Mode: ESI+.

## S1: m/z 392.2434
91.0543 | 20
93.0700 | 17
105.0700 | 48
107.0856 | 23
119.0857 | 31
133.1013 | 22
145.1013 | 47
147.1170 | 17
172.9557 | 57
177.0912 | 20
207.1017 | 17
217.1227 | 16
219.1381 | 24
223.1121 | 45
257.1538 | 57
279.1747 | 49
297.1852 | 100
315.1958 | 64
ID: Assigned ions: 315.1958 C20H27O3+, 297.1852 C20H25O2+, 257.1538 C17H21O2+. C22H34NO5+; most likely C22H30O5 as [M+NH4]+. No structure assigned. Retention 10.0 min.

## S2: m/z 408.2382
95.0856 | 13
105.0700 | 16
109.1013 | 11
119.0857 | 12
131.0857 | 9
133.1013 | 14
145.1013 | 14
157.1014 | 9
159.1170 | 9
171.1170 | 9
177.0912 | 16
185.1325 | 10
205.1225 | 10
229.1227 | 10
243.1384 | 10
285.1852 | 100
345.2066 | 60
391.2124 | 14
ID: Assigned ions: 345.2066 C21H29O4+, 285.1852 C19H25O2+, 105.0700 C8H9+. C22H34NO6+; most likely C22H30O6 as [M+NH4]+. No structure assigned. Retention 9.6 min.

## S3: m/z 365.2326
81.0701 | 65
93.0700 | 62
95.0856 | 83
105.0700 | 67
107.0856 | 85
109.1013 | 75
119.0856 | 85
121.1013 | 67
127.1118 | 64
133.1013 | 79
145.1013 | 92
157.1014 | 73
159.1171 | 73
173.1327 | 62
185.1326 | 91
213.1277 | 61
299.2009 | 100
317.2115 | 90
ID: Fragments: 317.2115 C20H29O3+, 299.2009 C20H27O2+, 185.1326 C14H17+, 107.0856 C8H11+. Ion formula C21H33O5+; adduct and structure open. Retention 9.2 min.

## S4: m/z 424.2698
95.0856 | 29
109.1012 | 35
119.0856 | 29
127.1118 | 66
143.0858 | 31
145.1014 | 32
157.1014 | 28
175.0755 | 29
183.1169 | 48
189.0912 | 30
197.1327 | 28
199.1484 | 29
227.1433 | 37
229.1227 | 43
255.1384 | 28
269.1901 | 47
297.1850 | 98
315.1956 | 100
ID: Fragment formulas: 315.1956 C20H27O3+, 297.1850 C20H25O2+, 183.1169 C14H15+, 127.1118 C8H15O+. C23H38NO6+; most likely C23H34O6 as [M+NH4]+. No structure assigned. Retention 10.0 min.

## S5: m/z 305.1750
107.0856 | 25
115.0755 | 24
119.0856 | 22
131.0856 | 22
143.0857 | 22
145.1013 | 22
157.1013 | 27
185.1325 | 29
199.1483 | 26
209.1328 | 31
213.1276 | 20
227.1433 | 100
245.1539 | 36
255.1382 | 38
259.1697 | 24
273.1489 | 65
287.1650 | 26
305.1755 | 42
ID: Assigned ions: 273.1489 C17H21O3+, 255.1382 C17H19O2+, 245.1539 C16H21O2+, 227.1433 C16H19O+. Ion formula C18H25O4+; adduct and structure open. Retention 9.7 min.

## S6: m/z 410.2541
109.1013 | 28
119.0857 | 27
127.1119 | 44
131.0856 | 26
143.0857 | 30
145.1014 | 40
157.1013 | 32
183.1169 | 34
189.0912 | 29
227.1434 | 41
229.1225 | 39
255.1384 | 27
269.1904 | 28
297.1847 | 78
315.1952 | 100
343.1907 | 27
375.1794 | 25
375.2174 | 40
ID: Assigned ions: 375.2174 C22H31O5+, 315.1952 C20H27O3+, 297.1847 C20H25O2+, 127.1119 C8H15O+. C22H36NO6+; most likely C22H32O6 as [M+NH4]+. No structure assigned. Retention 9.2 min.

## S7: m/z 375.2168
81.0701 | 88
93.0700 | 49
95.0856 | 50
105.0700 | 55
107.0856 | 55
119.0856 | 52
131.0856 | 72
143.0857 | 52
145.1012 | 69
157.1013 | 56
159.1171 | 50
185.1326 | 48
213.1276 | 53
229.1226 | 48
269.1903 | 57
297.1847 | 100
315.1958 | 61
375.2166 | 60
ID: Fragment formulas: 315.1958 C20H27O3+, 297.1847 C20H25O2+, 269.1903 C19H25O+, 157.1013 C12H13+, 131.0856 C10H11+, 81.0701 C6H9+. Ion formula C22H31O5+; adduct and structure open. Retention 9.3 min.

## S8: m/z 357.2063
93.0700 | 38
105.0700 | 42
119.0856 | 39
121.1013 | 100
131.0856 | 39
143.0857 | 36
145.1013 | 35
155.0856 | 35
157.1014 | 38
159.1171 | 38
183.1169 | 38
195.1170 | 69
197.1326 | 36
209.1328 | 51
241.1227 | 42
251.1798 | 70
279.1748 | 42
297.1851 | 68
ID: Fragments: 251.1798 C19H23+, 121.1013 C9H13+. Ion formula C22H29O4+; adduct and structure open. Retention 9.4 min.

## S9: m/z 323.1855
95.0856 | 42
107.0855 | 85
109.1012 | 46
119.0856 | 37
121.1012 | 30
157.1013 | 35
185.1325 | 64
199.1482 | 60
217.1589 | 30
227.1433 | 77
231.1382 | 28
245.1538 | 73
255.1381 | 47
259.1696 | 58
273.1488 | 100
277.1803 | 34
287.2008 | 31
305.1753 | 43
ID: Main product ions: 273.1488 C17H21O3+, 227.1433 C16H19O+, 107.0855 C8H11+. C18H27O5+; most likely C18H26O5 as [M+H]+. No structure assigned. Retention 9.7 min.

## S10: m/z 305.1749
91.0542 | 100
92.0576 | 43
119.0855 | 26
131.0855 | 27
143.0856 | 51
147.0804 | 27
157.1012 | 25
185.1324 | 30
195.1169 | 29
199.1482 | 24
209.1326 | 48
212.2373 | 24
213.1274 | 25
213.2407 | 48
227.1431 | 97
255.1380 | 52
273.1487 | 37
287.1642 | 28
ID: Peaks explained: 255.1380 C17H19O2+, 227.1431 C16H19O+, 143.0856 C11H11+, 91.0542 C7H7+. Best ion formula, uncertain: C18H25O4+. Retention 9.8 min.

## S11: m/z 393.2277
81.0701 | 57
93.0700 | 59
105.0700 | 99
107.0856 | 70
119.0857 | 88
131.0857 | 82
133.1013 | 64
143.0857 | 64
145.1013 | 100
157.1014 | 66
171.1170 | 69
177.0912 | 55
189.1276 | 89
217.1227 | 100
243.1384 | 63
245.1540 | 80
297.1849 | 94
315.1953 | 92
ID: Fragments: 217.1227 C14H17O2+, 105.0700 C8H9+. Ion formula C22H33O6+; adduct and structure open. Retention 9.3 min.

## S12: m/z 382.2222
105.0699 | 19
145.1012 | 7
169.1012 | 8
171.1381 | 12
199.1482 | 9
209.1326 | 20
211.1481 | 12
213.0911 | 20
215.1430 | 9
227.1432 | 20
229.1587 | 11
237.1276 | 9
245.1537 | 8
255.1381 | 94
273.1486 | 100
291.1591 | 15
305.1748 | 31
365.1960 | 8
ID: Fragment formulas: 305.1748 C18H25O4+, 291.1591 C17H23O4+, 273.1486 C17H21O3+, 255.1381 C17H19O2+, 209.1326 C16H17+, 105.0699 C8H9+. C20H32NO6+; most likely C20H28O6 as [M+NH4]+. No structure assigned. Retention 9.3 min.

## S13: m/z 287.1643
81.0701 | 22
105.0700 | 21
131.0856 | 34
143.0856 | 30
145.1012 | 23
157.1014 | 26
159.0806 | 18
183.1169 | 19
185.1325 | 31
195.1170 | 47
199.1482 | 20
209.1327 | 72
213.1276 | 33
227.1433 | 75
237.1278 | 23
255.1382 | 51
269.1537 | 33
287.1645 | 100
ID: Fragments: 269.1537 C18H21O2+, 255.1382 C17H19O2+, 227.1433 C16H19O+, 209.1327 C16H17+, 195.1170 C15H15+, 131.0856 C10H11+. Ion formula C18H23O3+; adduct and structure open. Retention 9.3 min.

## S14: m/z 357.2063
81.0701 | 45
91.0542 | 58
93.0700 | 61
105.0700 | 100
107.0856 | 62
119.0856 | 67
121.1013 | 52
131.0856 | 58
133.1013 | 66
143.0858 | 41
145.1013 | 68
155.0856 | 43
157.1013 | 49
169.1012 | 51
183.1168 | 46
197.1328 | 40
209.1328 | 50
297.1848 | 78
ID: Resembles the [M+H-H2O]+ spectrum of Iloprost (CC#CCC(C)C(O)C=CC1C(O)CC2CC(=CCCCC(=O)O)CC21, m/z 343.2268); the precursor differs by +O -H2. That gives C22H29O4+. The scaffold is a hypothesis. Retention 9.2 min.

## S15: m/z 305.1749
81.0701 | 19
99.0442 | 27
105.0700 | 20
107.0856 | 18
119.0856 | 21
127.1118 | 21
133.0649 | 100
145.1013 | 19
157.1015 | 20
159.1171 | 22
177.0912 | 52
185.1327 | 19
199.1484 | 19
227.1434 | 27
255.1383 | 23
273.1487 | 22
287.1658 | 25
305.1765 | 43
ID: Assigned ions: 177.0912 C11H13O2+, 133.0649 C9H9O+. Ion formula C18H25O4+; adduct and structure open. Retention 9.6 min.

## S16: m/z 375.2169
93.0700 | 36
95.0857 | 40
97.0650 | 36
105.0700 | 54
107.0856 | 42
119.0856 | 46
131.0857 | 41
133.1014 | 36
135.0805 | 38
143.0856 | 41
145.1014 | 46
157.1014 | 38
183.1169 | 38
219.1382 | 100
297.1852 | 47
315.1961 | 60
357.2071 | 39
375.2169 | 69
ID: Fragments: 315.1961 C20H27O3+, 297.1852 C20H25O2+, 219.1382 C14H19O2+, 119.0856 C9H11+, 107.0856 C8H11+, 105.0700 C8H9+. Ion formula C22H31O5+; adduct and structure open. Retention 9.1 min.

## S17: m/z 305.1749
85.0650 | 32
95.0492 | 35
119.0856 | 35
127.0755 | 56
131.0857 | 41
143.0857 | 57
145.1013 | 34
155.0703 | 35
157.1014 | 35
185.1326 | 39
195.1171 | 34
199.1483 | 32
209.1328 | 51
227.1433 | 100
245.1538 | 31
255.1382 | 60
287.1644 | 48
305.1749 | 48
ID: Fragments: 255.1382 C17H19O2+, 227.1433 C16H19O+, 143.0857 C11H11+, 127.0755 C7H11O2+. Ion formula C18H25O4+; adduct and structure open. Retention 9.5 min.

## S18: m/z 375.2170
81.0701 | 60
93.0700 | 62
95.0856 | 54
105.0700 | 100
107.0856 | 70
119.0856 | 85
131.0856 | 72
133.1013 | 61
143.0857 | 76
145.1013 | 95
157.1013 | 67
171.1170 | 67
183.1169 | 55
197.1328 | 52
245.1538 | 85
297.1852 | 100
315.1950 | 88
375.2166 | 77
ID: Assigned ions: 315.1950 C20H27O3+, 297.1852 C20H25O2+, 245.1538 C16H21O2+, 105.0700 C8H9+. Ion formula C22H31O5+; adduct and structure open. Retention 9.2 min.

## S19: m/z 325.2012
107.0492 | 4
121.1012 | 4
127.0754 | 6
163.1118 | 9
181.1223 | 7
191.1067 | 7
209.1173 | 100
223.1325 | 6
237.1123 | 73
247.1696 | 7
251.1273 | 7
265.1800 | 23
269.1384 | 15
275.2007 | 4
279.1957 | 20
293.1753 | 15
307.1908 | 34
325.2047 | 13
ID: Fragment formulas: 237.1123 C13H17O4+, 209.1173 C12H17O3+. Ion formula C18H29O5+; adduct and structure open. Retention 9.8 min.

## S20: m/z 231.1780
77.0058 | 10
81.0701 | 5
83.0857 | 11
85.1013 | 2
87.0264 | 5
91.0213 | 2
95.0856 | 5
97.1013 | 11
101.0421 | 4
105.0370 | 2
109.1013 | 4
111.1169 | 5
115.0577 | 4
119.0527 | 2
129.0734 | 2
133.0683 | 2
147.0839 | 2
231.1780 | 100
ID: Fragments: 97.1013 C7H13+, 83.0857 C6H11+, 77.0058 C2H5OS+. C13H27OS+; most likely C13H26OS as [M+H]+. No structure assigned. Retention 10.0 min.

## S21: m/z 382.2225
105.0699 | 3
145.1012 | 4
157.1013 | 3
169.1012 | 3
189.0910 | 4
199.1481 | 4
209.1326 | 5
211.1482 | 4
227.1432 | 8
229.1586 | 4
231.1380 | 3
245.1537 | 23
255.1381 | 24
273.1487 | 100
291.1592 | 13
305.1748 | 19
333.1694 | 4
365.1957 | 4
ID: Peaks explained: 305.1748 C18H25O4+, 291.1592 C17H23O4+, 273.1487 C17H21O3+, 255.1381 C17H19O2+, 245.1537 C16H21O2+, 209.1326 C16H17+. C20H32NO6+; most likely C20H28O6 as [M+NH4]+. No structure assigned. Retention 9.6 min.

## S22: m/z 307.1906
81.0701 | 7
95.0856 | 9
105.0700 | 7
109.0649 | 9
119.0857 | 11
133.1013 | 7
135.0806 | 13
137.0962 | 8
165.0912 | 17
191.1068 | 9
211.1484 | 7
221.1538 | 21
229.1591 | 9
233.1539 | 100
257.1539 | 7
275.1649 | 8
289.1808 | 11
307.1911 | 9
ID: Peaks explained: 233.1539 C15H21O2+, 221.1538 C14H21O2+, 165.0912 C10H13O2+. Ion formula C18H27O4+; adduct and structure open. Retention 10.0 min.

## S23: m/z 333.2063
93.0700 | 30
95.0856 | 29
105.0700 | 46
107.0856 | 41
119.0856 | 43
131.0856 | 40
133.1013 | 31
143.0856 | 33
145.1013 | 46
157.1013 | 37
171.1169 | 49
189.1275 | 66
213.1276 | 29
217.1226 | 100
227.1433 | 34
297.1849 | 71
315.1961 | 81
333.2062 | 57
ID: Fragments: 315.1961 C20H27O3+, 297.1849 C20H25O2+, 217.1226 C14H17O2+, 189.1275 C13H17O+. Ion formula C20H29O4+; adduct and structure open. Retention 9.2 min.

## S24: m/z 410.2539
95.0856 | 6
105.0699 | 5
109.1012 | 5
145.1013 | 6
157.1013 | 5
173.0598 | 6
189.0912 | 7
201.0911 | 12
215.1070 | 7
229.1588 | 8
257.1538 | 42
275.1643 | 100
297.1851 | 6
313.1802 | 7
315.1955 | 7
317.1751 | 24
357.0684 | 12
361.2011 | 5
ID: C22H36NO6+; most likely C22H32O6 as [M+NH4]+. No structure assigned. Retention 9.7 min.

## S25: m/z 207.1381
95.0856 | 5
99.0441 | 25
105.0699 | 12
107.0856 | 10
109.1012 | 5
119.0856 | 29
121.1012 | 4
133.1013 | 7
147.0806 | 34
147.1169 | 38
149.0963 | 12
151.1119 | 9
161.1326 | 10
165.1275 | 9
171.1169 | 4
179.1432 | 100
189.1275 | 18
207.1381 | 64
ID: Fragment formulas: 179.1432 C12H19O+, 147.1169 C11H15+, 147.0806 C10H11O+. Ion formula C13H19O2+; adduct and structure open. Retention 9.4 min.

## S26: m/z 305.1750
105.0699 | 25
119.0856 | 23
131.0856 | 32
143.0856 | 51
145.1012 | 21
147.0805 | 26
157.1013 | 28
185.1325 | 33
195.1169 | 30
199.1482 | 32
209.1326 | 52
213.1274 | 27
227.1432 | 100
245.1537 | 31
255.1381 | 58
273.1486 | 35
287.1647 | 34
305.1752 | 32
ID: Fragments: 255.1381 C17H19O2+, 227.1432 C16H19O+, 209.1326 C16H17+. Ion formula C18H25O4+; adduct and structure open. Retention 9.3 min.

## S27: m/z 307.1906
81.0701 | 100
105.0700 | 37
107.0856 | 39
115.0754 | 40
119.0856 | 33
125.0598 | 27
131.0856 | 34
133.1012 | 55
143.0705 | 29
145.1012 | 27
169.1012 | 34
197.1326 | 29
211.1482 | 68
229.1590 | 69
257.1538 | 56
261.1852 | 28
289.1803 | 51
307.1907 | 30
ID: Ion formula C18H27O4+; adduct and structure open. Retention 9.5 min.

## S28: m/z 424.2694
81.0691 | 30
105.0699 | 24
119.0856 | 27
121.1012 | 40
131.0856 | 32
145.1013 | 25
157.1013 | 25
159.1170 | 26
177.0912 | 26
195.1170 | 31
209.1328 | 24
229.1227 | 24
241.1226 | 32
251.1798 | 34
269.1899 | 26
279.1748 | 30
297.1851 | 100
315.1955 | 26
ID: Fragment formulas: 297.1851 C20H25O2+, 279.1748 C20H23O+, 195.1170 C15H15+, 131.0856 C10H11+, 121.1012 C9H13+, 81.0691 C6H9+. C23H38NO6+; most likely C23H34O6 as [M+NH4]+. No structure assigned. Retention 9.7 min.

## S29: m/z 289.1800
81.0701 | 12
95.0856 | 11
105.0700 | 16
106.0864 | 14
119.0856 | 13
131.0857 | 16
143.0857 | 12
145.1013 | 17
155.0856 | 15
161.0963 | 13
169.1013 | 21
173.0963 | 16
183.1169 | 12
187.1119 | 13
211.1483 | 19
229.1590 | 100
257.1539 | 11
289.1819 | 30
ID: Fragments: 229.1590 C16H21O+, 169.1013 C13H13+. Ion formula C18H25O3+; adduct and structure open. Retention 9.7 min.

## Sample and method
Source given for the study: environmental samples
Acquired on: Q Exactive
Study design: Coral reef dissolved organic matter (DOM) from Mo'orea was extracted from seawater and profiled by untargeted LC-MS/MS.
Method: Q Exactive LC-MS/MS, PPL extract
Material: seawater DOM (PPL extract)
Setting: coral reef, Mo'orea
Project: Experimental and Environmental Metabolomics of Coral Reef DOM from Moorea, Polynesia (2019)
